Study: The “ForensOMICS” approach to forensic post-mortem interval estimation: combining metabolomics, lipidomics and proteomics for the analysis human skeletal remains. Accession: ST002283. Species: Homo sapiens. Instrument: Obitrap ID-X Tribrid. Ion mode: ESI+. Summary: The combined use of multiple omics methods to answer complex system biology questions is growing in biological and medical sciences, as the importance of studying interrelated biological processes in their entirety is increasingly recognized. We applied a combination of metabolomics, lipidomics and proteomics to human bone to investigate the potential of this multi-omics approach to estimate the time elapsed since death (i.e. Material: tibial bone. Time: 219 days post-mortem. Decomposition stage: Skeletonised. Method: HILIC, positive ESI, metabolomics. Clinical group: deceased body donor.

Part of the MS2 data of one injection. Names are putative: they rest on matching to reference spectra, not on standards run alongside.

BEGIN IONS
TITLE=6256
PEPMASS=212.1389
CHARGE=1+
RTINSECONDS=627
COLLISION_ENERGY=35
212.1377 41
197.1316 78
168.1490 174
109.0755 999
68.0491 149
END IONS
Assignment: Composition C10H18N3O2+; not identified further.
Possible structures (probability): Cc1ncc(CC(C(=O)O)[N+](C)(C)C)[nH]1 as [M]+: 8%; Cn1cncc1CC(C(=O)[O-])[N+](C)(C)C as [M+H]+ (in silico): 6%; Cn1cnc(CC(C(=O)O)[N+](C)(C)C)c1 as [M]+: 5%; CC(CC(=O)O)N(C)CCc1c[nH]cn1 as [M+H]+: 5%; other: 76%
Assigned peaks: 68.0491 C4H6N+; 109.0755 C6H9N2+; 168.1490 C9H18N3+ loss of CO2; 212.1377 C10H18N3O2+ (precursor)

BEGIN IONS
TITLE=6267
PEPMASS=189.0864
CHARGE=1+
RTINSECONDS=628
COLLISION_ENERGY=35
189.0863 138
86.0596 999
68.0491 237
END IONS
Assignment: Likely formula C7H12N2O4 ([M+H]+, ion C7H13N2O4+). Likely class: Carboxylic acids and derivatives.
Possible structures for C7H12N2O4 [M+H]+ (probability): O=C(O)CNC(=O)C1CC(O)CN1: 46%; other: 54%
Assigned peaks: 68.0491 C4H6N+; 86.0596 C4H8NO+; 189.0863 C7H13N2O4+ (precursor)

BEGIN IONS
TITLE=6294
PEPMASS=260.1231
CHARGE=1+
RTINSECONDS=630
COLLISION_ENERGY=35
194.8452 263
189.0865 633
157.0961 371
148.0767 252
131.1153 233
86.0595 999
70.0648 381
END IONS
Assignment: Likely formula C10H17N3O5 ([M+H]+, ion C10H18N3O5+). Likely class: Carboxylic acids and derivatives.
Possible structures for C10H17N3O5 [M+H]+ (probability): CC(N)C(=O)N1CC(O)CC1C(=O)NCC(=O)O: 25%; other: 75%
Assigned peaks: 70.0648 C4H8N+; 86.0595 C4H8NO+; 157.0961 C7H13N2O2+; 189.0865 C7H13N2O4+ loss of C3H5NO

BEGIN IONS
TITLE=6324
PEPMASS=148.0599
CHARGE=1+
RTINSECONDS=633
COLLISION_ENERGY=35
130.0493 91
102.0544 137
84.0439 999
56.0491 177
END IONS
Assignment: Putatively glutamic acid (C5H9NO4, [M+H]+): NC(CCC(=O)O)C(=O)O. Compound class: Organic acids and derivatives > Carboxylic acids and derivatives.
Assigned peaks: 56.0491 C3H6N+ loss of C2H4O4; 84.0439 C4H6NO+ loss of CH2O2 + H2O; 102.0544 C4H8NO2+ loss of CH2O2; 130.0493 C5H8NO3+ loss of H2O

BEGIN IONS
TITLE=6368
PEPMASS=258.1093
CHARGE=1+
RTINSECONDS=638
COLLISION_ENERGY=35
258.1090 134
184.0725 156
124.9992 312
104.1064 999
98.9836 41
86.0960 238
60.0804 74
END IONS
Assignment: [M+H]+, C8H20NO6P, C(COP(=O)([O-])OCC(O)CO)[N+](C)(C)C, Glycero-3-phosphocholine [level 2].
Assigned peaks: 60.0804 C3H10N+; 86.0960 C5H12N+; 98.9836 H4O4P+; 104.1064 C5H14NO+; 124.9992 C2H6O4P+; 184.0725 C5H15NO4P+ loss of C3H6O2; 258.1090 C8H21NO6P+ (precursor)

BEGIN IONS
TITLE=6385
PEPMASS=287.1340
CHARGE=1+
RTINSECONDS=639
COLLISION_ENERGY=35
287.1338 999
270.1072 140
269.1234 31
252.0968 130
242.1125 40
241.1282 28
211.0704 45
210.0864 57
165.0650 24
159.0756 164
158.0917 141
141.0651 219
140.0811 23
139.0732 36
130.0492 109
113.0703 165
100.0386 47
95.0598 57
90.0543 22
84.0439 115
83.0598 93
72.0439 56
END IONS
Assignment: Likely formula C11H18N4O5 ([M+H]+, ion C11H19N4O5+). Likely class: Carboxylic acids and derivatives.
Assigned peaks: 72.0439 C3H6NO+; 83.0598 C4H7N2+; 84.0439 C4H6NO+; 90.0543 C3H8NO2+; 95.0598 C5H7N2+; 100.0386 C4H6NO2+; 113.0703 C5H9N2O+; 130.0492 C5H8NO3+; 139.0732 C6H9N3O+•; 140.0811 C6H10N3O+; 141.0651 C6H9N2O2+; 158.0917 C6H12N3O2+; 159.0756 C6H11N2O3+; 165.0650 C8H9N2O2+; 210.0864 C9H12N3O3+ loss of C2H7NO2; 211.0704 C9H11N2O4+ loss of C2H8N2O; 241.1282 C10H17N4O3+ loss of CH2O2; 242.1125 C10H16N3O4+ loss of CH3NO; 252.0968 C11H14N3O4+ loss of H2O + NH3; 269.1234 C11H17N4O4+ loss of H2O; 270.1072 C11H16N3O5+ loss of NH3; 287.1338 C11H19N4O5+ (precursor)

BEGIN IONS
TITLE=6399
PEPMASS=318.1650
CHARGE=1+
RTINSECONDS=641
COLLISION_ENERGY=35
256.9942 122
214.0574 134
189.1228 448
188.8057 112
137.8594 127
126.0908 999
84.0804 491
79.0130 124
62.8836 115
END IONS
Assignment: Likely formula C13H23N3O6 ([M+H]+, ion C13H24N3O6+). Likely class: Carboxylic acids and derivatives.
Possible structures for C13H23N3O6 [M+H]+ (probability): CC(=O)NCCCCC(NC(=O)CCC(N)C(=O)O)C(=O)O (in silico): 16%; CC(=O)NC(CCCCNC(=O)CCC(N)C(=O)O)C(=O)O (in silico): 3%; other: 81%
Assigned peaks: 84.0804 C5H10N+; 126.0908 C7H12NO+; 189.1228 C8H17N2O3+; 214.0574 C8H10N2O5+•

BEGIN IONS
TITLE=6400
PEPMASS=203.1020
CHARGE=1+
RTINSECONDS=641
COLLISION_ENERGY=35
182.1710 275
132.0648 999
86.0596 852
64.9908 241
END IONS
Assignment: Composition C8H15N2O4+; not identified further. Likely class: Carboxylic acids and derivatives.
Possible structures for C8H14N2O4 [M+H]+ (probability): H-Ala-Hyp-OH, CC(N)C(=O)N1CC(O)CC1C(=O)O: 37%; other: 63%
Assigned peaks: 86.0596 C4H8NO+; 132.0648 C5H10NO3+ loss of C3H5NO
